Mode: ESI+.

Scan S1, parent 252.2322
mz: 55.055, int: 24 [C4H7+] | mz: 67.055, int: 35 [C5H7+] | mz: 69.071, int: 51 [C5H9+] | mz: 80.948, int: 30 | mz: 81.070, int: 57 [C6H9+] | mz: 83.086, int: 41 [C6H11+] | mz: 90.977, int: 38 | mz: 93.070, int: 27 [C7H9+] | mz: 95.086, int: 100 [C7H11+] | mz: 97.102, int: 44 [C7H13+] | mz: 107.086, int: 21 [C8H11+] | mz: 109.102, int: 45 [C8H13+] | mz: 119.086, int: 26 [C9H11+] | mz: 121.101, int: 31 [C9H13+] | mz: 133.101, int: 23 [C10H13+] | mz: 135.117, int: 46 [C10H15+] | mz: 212.238, int: 44 | mz: 217.195, int: 36 [C16H25+ loss of H2O + NH3]
Best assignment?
Likely formula C16H29NO ([M+H]+, ion C16H30NO+). (p = 0.72). RT = 4.5 min

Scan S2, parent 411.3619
mz: 57.071, int: 11 [C4H9+] | mz: 67.055, int: 6 [C5H7+] | mz: 81.070, int: 28 [C6H9+] | mz: 83.086, int: 6 [C6H11+] | mz: 95.086, int: 16 [C7H11+] | mz: 97.102, int: 11 [C7H13+] | mz: 99.917, int: 5 | mz: 109.102, int: 12 [C8H13+] | mz: 121.101, int: 10 [C9H13+] | mz: 135.117, int: 7 [C10H15+] | mz: 136.120, int: 6 | mz: 147.117, int: 5 [C11H15+] | mz: 161.132, int: 7 [C12H17+] | mz: 172.897, int: 5 | mz: 250.864, int: 6 | mz: 269.307, int: 6 | mz: 369.352, int: 21 [C27H45+ loss of C2H2O] | mz: 411.362, int: 100 [C29H47O+ precursor]
What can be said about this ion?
The ion is C29H47O+. (p = 0.93). RT = 7.7 min.
Chance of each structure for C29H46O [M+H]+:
4alpha-methyl-5alpha-ergosta-8,14,24(28)-trien-3beta-ol, C=C(CCC(C)C1CC=C2C3=C(CCC21C)C1(C)CCC(O)C(C)C1CC3)C(C)C, p=0.17
CC(C=CC1CCCCC1)C1CCC2C3CC=C4CC(O)CCC4(C)C3CCC12C, p=0.09
CC(CC1=CCCCCC1)C1CCC2C3CC=C4CC(O)CCC4(C)C3CCC12C, p=0.07
Calysterol, CC(C)C1=C(CC(C)C2CCC3C4CC=C5CC(O)CCC5(C)C4CCC23C)C1C, p=0.06
CC1=C(C(C)C)C1CC(C)C1CCC2C3CC=C4CC(O)CCC4(C)C3CCC12C, p=0.05
not listed, p=0.56

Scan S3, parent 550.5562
mz: 56.975, int: 4 | mz: 57.027, int: 5 | mz: 60.027, int: 4 | mz: 61.034, int: 5 | mz: 62.041, int: 5 | mz: 91.887, int: 13 | mz: 91.890, int: 9 | mz: 97.101, int: 5 [C7H13+] | mz: 202.785, int: 5 | mz: 266.284, int: 100 [C18H36N+] | mz: 267.288, int: 19 | mz: 284.295, int: 26 [C18H38NO+] | mz: 504.483, int: 6 | mz: 532.544, int: 7 [C36H70NO+ loss of H2O]
What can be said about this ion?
The ion is C36H72NO2+. (p = 0.97). RT = 8.0 min.
Chance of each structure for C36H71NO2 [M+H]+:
N-[(E,2S,3R)-3-hydroxyoctadec-4-en-2-yl]octadecanamide, CCCCCCCCCCCCCC=CC(O)C(C)NC(=O)CCCCCCCCCCCCCCCCC, p=0.13
not listed, p=0.87

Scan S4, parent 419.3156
mz: 57.071, int: 44 [C4H9+] | mz: 71.086, int: 90 [C5H11+] | mz: 72.090, int: 5 | mz: 85.102, int: 55 [C6H13+] | mz: 86.105, int: 4 | mz: 149.023, int: 100 [C8H5O3+] | mz: 150.027, int: 9 | mz: 167.034, int: 5 [C8H7O4+]
Annotation?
Precursor ion composition C26H43O4+; no structure assigned. RT = 7.7 min

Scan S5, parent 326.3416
mz: 57.071, int: 3 [C4H9+] | mz: 57.956, int: 1 | mz: 60.045, int: 2 [C2H6NO+] | mz: 74.061, int: 12 [C3H8NO+] | mz: 75.931, int: 2 | mz: 93.897, int: 2 | mz: 122.072, int: 2 | mz: 122.078, int: 2 | mz: 170.982, int: 2 | mz: 284.332, int: 2 [C19H42N+ loss of C2H2O] | mz: 326.342, int: 100 [C21H44NO+ precursor]
Annotation?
The ion is C21H44NO+. (p = 0.91). RT = 7.9 min.
Chance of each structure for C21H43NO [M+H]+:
N-nonadecylacetamide, CCCCCCCCCCCCCCCCCCCNC(C)=O, p=0.14
not listed, p=0.86

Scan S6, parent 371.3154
mz: 50.962, int: 6 | mz: 52.923, int: 5 | mz: 57.071, int: 18 [C4H9+] | mz: 71.086, int: 15 [C5H11+] | mz: 76.908, int: 6 | mz: 83.050, int: 10 [C5H7O+] | mz: 101.060, int: 41 [C5H9O2+] | mz: 111.044, int: 65 [C6H7O2+] | mz: 118.134, int: 6 | mz: 129.055, int: 100 [C6H9O3+] | mz: 130.058, int: 9 | mz: 133.086, int: 8 | mz: 147.065, int: 67 [C6H11O4+] | mz: 208.940, int: 6 | mz: 277.731, int: 7 | mz: 288.025, int: 7 | mz: 343.313, int: 7
Which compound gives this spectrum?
C22H42O4, [M+H]+: Di(2-ethylhexyl) adipate or an isomer (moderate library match). CCCCC(CC)COC(=O)CCCCC(=O)OCC(CC)CCCC. RT = 7.5 min

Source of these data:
Mass spectrometer: Q Exactive
Study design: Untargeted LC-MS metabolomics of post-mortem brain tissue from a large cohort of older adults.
Run type: blank
Dataset: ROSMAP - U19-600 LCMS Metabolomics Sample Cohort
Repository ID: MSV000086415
